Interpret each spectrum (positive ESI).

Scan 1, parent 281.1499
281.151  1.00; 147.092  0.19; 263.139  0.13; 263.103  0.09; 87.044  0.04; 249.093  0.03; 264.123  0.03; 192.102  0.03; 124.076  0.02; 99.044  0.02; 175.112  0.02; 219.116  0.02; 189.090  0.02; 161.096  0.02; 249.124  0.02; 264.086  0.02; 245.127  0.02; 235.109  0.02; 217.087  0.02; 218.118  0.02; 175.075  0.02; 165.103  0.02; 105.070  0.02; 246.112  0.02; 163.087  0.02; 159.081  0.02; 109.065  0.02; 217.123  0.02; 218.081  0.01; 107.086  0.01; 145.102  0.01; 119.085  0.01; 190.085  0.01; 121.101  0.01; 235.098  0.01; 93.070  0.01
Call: Composition C14H21N2O4+; not identified further. Estimated probability 0.94. Observed at 3.0 min.
Annotated peaks: 281.151 C14H21N2O4+ precursor | 264.123 C14H18NO4+ | 263.139 C14H19N2O3+ | 249.124 C13H17N2O3+ | 246.112 C14H16NO3+ | 235.109 C12H15N2O3+ | 218.118 C13H16NO2+ | 218.081 C12H12NO3+ | 217.087 C13H13O3+ | 192.102 C11H14NO2+ | 175.112 C12H15O+ | 175.075 C11H11O2+ | 165.103 C9H13N2O+ | 163.087 C9H11N2O+ | 161.096 C11H13O+ | 159.081 C11H11O+ | 147.092 C9H11N2+ | 145.102 C11H13+ | 124.076 C7H10NO+ | 121.101 C9H13+ | 119.085 C9H11+ | 109.065 C7H9O+ | 107.086 C8H11+ | 105.070 C8H9+ | 99.044 C5H7O2+ | 93.070 C7H9+ | 87.044 C4H7O2+

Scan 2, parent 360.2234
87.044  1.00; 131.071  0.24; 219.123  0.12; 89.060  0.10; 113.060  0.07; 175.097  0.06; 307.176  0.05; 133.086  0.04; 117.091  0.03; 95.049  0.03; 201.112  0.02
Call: Composition C14H34NO9+; not identified further. Another ion of the same compound would help confirm this. Estimated probability 0.93. Observed at 3.0 min.
Annotated peaks: 307.176 C14H27O7+ | 175.097 C8H15O4+ | 131.071 C6H11O3+ | 113.060 C6H9O2+ | 89.060 C4H9O2+ | 87.044 C4H7O2+

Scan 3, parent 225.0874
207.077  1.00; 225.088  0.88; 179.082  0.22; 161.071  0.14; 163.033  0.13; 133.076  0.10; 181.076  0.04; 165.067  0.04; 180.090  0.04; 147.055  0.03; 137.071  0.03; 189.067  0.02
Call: Likely formula C10H12N2O4 ([M+H]+, ion C10H13N2O4+). Estimated probability 0.95. Observed at 3.0 min.
Annotated peaks: 225.088 C10H13N2O4+ precursor | 207.077 C10H11N2O3+ | 179.082 C9H11N2O2+ | 165.067 C8H9N2O2+ | 161.071 C9H9N2O+
Possible structures for C10H12N2O4 [M+H]+ (probability): 3-[5-(2-carboxyethyl)pyrazin-2-yl]propanoic acid, O=C(O)CCc1cnc(CCC(=O)O)cn1: 0.28 | not listed: 0.72

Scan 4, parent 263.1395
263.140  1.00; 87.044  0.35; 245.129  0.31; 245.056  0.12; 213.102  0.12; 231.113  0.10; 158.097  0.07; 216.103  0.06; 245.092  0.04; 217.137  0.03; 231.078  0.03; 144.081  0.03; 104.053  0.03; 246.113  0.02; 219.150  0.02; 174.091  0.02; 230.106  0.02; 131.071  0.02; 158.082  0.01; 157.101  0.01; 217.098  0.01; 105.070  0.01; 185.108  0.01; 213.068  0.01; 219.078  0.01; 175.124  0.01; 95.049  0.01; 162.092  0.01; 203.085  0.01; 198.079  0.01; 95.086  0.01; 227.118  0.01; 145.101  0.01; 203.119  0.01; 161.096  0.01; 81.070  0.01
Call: Composition C14H19N2O3+; not identified further. Estimated probability 0.99. Observed at 3.1 min.
Annotated peaks: 263.140 C14H19N2O3+ precursor | 246.113 C14H16NO3+ | 245.129 C14H17N2O2+ | 231.113 C13H15N2O2+ | 219.150 C13H19N2O+ | 217.098 C12H13N2O2+ | 216.103 C13H14NO2+ | 213.102 C13H13N2O+ | 185.108 C12H13N2+ | 174.091 C11H12NO+ | 158.097 C11H12N+ | 158.082 C7H12NO3+ | 157.101 C12H13+ | 144.081 C10H10N+ | 131.071 C6H11O3+ | 105.070 C8H9+ | 87.044 C4H7O2+

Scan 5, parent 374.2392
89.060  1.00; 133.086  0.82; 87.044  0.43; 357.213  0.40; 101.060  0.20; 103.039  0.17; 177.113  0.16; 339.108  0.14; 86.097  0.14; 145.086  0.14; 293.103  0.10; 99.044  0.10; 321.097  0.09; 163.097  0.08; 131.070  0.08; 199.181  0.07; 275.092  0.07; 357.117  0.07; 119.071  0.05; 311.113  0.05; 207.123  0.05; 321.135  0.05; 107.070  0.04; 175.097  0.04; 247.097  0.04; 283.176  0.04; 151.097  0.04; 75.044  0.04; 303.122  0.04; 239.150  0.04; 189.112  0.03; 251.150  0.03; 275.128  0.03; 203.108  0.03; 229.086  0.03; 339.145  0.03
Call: Likely formula C15H32O9 ([M+NH4]+, ion C15H36NO9+). Estimated probability 0.97. Observed at 3.1 min.
Annotated peaks: 357.213 C15H33O9+ | 177.113 C8H17O4+ | 175.097 C8H15O4+ | 163.097 C7H15O4+ | 145.086 C7H13O3+ | 131.070 C6H11O3+ | 119.071 C5H11O3+ | 107.070 C4H11O3+ | 103.039 C4H7O3+ | 101.060 C5H9O2+ | 99.044 C5H7O2+ | 89.060 C4H9O2+ | 87.044 C4H7O2+

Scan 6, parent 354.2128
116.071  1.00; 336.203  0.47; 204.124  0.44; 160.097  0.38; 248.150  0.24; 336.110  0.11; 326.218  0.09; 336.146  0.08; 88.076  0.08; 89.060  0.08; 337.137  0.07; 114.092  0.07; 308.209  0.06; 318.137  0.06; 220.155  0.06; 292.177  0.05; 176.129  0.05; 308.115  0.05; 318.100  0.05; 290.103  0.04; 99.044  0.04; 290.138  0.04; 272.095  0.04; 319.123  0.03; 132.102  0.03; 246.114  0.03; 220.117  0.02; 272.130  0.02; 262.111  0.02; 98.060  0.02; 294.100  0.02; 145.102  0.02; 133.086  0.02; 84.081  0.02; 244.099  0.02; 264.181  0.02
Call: Likely formula C15H31NO8 ([M+H]+, ion C15H32NO8+). Estimated probability 0.93. Observed at 3.1 min.
Annotated peaks: 336.203 C15H30NO7+ | 326.218 C14H32NO7+ | 292.177 C13H26NO6+ | 248.150 C11H22NO5+ | 220.155 C10H22NO4+ | 204.124 C9H18NO4+ | 176.129 C8H18NO3+ | 160.097 C7H14NO3+ | 116.071 C5H10NO2+ | 114.092 C6H12NO+ | 89.060 C4H9O2+ | 88.076 C4H10NO+

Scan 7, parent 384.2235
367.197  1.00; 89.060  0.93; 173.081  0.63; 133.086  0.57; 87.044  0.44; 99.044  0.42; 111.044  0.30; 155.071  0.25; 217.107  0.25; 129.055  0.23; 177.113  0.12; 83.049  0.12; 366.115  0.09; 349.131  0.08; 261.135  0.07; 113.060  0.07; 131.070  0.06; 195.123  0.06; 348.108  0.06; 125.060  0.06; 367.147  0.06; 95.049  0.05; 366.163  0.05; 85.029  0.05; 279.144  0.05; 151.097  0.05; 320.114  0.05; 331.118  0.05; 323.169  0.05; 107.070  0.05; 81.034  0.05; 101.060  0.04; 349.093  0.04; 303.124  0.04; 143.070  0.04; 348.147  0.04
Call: Likely formula C16H30O9 ([M+NH4]+, ion C16H34NO9+). Estimated probability 0.93. Observed at 3.1 min.
Annotated peaks: 367.197 C16H31O9+ | 279.144 C12H23O7+ | 195.123 C8H19O5+ | 177.113 C8H17O4+ | 173.081 C8H13O4+ | 155.071 C8H11O3+ | 151.097 C6H15O4+ | 143.070 C7H11O3+ | 131.070 C6H11O3+ | 129.055 C6H9O3+ | 125.060 C7H9O2+ | 113.060 C6H9O2+ | 111.044 C6H7O2+ | 107.070 C4H11O3+ | 101.060 C5H9O2+ | 99.044 C5H7O2+ | 95.049 C6H7O+ | 89.060 C4H9O2+ | 87.044 C4H7O2+ | 85.029 C4H5O2+ | 83.049 C5H7O+ | 81.034 C5H5O+
Possible structures for C16H30O9 [M+NH4]+ (probability): OCCOCCOCCOCCOCCOC1COC2C(O)COC12 (in silico): 0.17 | not listed: 0.83

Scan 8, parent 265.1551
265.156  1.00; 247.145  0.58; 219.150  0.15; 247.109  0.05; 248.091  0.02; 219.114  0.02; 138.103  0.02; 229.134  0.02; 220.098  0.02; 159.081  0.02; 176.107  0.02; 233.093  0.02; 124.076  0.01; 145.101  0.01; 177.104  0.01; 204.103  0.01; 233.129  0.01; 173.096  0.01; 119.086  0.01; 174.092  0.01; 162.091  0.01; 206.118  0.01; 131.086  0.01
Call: Composition C14H21N2O3+; not identified further. Estimated probability 1.00. Observed at 3.2 min.
Annotated peaks: 265.156 C14H21N2O3+ precursor | 247.145 C14H19N2O2+ | 219.150 C13H19N2O+

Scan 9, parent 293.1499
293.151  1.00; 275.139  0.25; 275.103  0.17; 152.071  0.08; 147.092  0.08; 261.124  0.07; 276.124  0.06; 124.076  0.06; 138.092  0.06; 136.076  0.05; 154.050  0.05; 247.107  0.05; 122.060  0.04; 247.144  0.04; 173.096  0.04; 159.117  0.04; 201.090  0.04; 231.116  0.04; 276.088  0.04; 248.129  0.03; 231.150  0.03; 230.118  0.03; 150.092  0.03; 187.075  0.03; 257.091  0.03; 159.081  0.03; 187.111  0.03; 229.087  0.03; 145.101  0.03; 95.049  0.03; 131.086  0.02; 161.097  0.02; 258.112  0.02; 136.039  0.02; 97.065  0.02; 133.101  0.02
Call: Composition C15H21N2O4+; not identified further. Estimated probability 0.99. Observed at 3.2 min.
Annotated peaks: 293.151 C15H21N2O4+ precursor | 276.124 C15H18NO4+ | 275.139 C15H19N2O3+ | 261.124 C14H17N2O3+ | 258.112 C15H16NO3+ | 248.129 C14H18NO3+ | 247.144 C14H19N2O2+ | 247.107 C13H15N2O3+ | 231.150 C14H19N2O+ | 230.118 C14H16NO2+ | 229.087 C14H13O3+ | 173.096 C12H13O+ | 161.097 C11H13O+ | 159.117 C12H15+ | 159.081 C11H11O+ | 154.050 C7H8NO3+ | 152.071 C8H10NO2+ | 150.092 C9H12NO+ | 147.092 C9H11N2+ | 145.101 C11H13+ | 138.092 C8H12NO+ | 136.076 C8H10NO+ | 136.039 C7H6NO2+ | 131.086 C10H11+ | 124.076 C7H10NO+ | 122.060 C7H8NO+ | 97.065 C6H9O+ | 95.049 C6H7O+

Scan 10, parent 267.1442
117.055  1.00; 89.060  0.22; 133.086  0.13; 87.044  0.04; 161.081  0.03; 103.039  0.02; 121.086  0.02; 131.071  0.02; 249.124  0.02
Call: Composition C11H23O7+; not identified further. Estimated probability 1.00. Observed at 3.3 min.
Annotated peaks: 117.055 C5H9O3+ | 89.060 C4H9O2+

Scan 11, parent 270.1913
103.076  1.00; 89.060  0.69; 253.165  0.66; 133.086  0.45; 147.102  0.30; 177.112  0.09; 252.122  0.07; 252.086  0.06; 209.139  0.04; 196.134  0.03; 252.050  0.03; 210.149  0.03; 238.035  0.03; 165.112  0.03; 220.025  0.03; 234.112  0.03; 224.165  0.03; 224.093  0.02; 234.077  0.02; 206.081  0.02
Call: Best structure, with high confidence: 2,5,8,11,14-Pentaoxahexadecan-16-ol, COCCOCCOCCOCCOCCO (C11H24O6, [M+NH4]+). Likely class: Organooxygen compounds. Estimated probability 0.94. Observed at 3.3 min.
Annotated peaks: 253.165 C11H25O6+ | 209.139 C9H21O5+ | 177.112 C8H17O4+ | 147.102 C7H15O3+ from *CCOCCOCCOC | 103.076 C5H11O2+ from *CCOCCOC | 89.060 C4H9O2+
Possible structures for C11H24O6 [M+NH4]+ (probability): 2,5,8,11,14-Pentaoxahexadecan-16-ol, COCCOCCOCCOCCOCCO: 0.94 | not listed: 0.06

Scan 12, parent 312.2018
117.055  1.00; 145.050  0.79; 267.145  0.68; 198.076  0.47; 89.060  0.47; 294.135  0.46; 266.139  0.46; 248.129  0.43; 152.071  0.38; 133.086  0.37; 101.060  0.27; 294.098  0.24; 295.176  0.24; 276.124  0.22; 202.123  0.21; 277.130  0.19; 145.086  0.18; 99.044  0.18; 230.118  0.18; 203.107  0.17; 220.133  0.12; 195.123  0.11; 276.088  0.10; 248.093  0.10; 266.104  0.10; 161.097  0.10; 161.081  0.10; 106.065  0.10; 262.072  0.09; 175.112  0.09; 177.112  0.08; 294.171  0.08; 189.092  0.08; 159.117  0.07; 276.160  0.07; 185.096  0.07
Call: Composition C13H30NO7+; not identified further. Estimated probability 0.99. Observed at 3.3 min.
Annotated peaks: 295.176 C13H27O7+ | 267.145 C11H23O7+ | 195.123 C8H19O5+ | 177.112 C8H17O4+ | 161.097 C11H13O+ | 161.081 C7H13O4+ | 159.117 C12H15+ | 152.071 C8H10NO2+ | 145.086 C7H13O3+ | 145.050 C6H9O4+ | 117.055 C5H9O3+ | 101.060 C5H9O2+ | 99.044 C5H7O2+ | 89.060 C4H9O2+

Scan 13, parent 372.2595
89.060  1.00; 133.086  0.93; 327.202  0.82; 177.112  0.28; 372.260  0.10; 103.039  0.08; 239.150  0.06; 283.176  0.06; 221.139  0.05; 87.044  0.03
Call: Likely formula C16H34O8 ([M+NH4]+, ion C16H38NO8+). Likely class: Organooxygen compounds. Estimated probability 0.95. Observed at 3.3 min.
Annotated peaks: 372.260 C16H38NO8+ precursor | 327.202 C14H31O8+ | 283.176 C12H27O7+ | 239.150 C10H23O6+ | 177.112 C8H17O4+ | 103.039 C4H7O3+ | 89.060 C4H9O2+
Possible structures for C16H34O8 [M+NH4]+ (probability): CCOCCOCCOCCOCCOCCOCCOCCO: 0.20 | not listed: 0.80

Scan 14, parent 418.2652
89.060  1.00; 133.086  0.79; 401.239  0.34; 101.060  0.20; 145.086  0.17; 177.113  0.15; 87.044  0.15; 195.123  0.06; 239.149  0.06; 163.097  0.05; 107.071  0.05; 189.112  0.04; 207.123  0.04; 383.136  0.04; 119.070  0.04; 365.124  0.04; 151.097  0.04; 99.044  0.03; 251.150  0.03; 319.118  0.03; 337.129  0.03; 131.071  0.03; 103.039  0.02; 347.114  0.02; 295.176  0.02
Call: Likely formula C17H36O10 ([M+NH4]+, ion C17H40NO10+). Likely class: Glycerolipids. Estimated probability 0.99. Observed at 3.3 min.
Annotated peaks: 401.239 C17H37O10+ | 239.149 C10H23O6+ | 195.123 C8H19O5+ | 189.112 C9H17O4+ | 177.113 C8H17O4+ | 163.097 C7H15O4+ | 145.086 C7H13O3+ | 107.071 C4H11O3+ | 101.060 C5H9O2+ | 89.060 C4H9O2+ | 87.044 C4H7O2+
Possible structures for C17H36O10 [M+NH4]+ (probability): OCCOCCOCCOCCOCCOCC(O)COCCOCCO (in silico): 0.08 | OCCOCCOCCOCCOCC(O)COCCOCCOCCO (in silico): 0.07 | not listed: 0.85

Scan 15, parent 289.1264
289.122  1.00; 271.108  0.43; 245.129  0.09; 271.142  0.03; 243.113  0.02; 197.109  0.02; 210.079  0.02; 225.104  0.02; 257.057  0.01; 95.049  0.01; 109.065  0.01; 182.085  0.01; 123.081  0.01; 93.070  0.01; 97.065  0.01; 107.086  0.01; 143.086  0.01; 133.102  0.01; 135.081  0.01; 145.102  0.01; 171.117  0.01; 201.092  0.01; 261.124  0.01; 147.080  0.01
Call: Not annotated. Observed at 3.4 min.

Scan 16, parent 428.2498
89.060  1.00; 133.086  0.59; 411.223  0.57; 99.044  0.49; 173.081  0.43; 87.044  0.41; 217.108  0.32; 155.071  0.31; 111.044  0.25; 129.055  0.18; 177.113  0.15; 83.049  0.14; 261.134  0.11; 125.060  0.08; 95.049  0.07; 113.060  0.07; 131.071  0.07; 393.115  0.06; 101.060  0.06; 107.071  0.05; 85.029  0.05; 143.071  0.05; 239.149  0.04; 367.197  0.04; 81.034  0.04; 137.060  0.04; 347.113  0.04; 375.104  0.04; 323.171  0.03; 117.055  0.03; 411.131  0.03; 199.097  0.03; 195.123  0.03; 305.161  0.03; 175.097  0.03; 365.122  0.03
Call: Likely formula C18H34O10 ([M+NH4]+, ion C18H38NO10+). Estimated probability 0.98. Observed at 3.5 min.
Annotated peaks: 411.223 C18H35O10+ | 367.197 C16H31O9+ | 239.149 C10H23O6+ | 217.108 C10H17O5+ | 177.113 C8H17O4+ | 173.081 C8H13O4+ | 155.071 C8H11O3+ | 143.071 C7H11O3+ | 137.060 C8H9O2+ | 131.071 C6H11O3+ | 129.055 C6H9O3+ | 125.060 C7H9O2+ | 113.060 C6H9O2+ | 111.044 C6H7O2+ | 107.071 C4H11O3+ | 101.060 C5H9O2+ | 99.044 C5H7O2+ | 95.049 C6H7O+ | 89.060 C4H9O2+ | 87.044 C4H7O2+ | 85.029 C4H5O2+ | 83.049 C5H7O+ | 81.034 C5H5O+

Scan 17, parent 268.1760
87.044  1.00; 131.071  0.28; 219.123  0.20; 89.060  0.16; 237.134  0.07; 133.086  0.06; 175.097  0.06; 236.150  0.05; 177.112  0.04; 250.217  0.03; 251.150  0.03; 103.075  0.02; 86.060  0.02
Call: Likely formula C11H22O6 ([M+NH4]+, ion C11H26NO6+). Estimated probability 0.98. Observed at 3.5 min.
Annotated peaks: 237.134 C10H21O6+ | 236.150 C10H22NO5+ | 219.123 C10H19O5+ | 175.097 C8H15O4+ | 131.071 C6H11O3+ | 89.060 C4H9O2+ | 87.044 C4H7O2+
Possible structures for C11H22O6 [M+NH4]+ (probability): methyl 3-[2-[2-(2-methoxyethoxy)ethoxy]ethoxy]propanoate, COCCOCCOCCOCCC(=O)OC: 0.12 | not listed: 0.88

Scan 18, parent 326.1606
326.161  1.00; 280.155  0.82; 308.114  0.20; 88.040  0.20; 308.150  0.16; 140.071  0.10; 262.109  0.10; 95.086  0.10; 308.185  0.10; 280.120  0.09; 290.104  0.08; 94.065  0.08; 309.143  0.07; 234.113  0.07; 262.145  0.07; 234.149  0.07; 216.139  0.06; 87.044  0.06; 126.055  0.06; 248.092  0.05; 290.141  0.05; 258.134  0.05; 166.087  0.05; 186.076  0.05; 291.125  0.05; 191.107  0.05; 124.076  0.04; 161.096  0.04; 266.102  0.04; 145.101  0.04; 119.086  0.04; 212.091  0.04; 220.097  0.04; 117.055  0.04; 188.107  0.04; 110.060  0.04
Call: Likely formula C16H23NO6 ([M+H]+, ion C16H24NO6+). Estimated probability 0.94. Observed at 3.5 min.
Annotated peaks: 326.161 C16H24NO6+ precursor | 308.150 C16H22NO5+ | 280.155 C15H22NO4+ | 266.102 C13H16NO5+ | 262.145 C15H20NO3+ | 258.134 C12H20NO5+ | 248.092 C13H14NO4+ | 234.149 C14H20NO2+ | 234.113 C13H16NO3+ | 220.097 C12H14NO3+ | 216.139 C14H18NO+ | 191.107 C12H15O2+ | 188.107 C12H14NO+ | 186.076 C8H12NO4+ | 166.087 C9H12NO2+ | 161.096 C11H13O+ | 145.101 C11H13+ | 140.071 C7H10NO2+ | 126.055 C6H8NO2+ | 124.076 C7H10NO+ | 119.086 C9H11+ | 117.055 C5H9O3+ | 110.060 C6H8NO+ | 95.086 C7H11+ | 94.065 C6H8N+ | 88.040 C3H6NO2+ | 87.044 C4H7O2+

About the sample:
Source given for the study: environmental samples
Mass spectrometer: Q Exactive
Preparation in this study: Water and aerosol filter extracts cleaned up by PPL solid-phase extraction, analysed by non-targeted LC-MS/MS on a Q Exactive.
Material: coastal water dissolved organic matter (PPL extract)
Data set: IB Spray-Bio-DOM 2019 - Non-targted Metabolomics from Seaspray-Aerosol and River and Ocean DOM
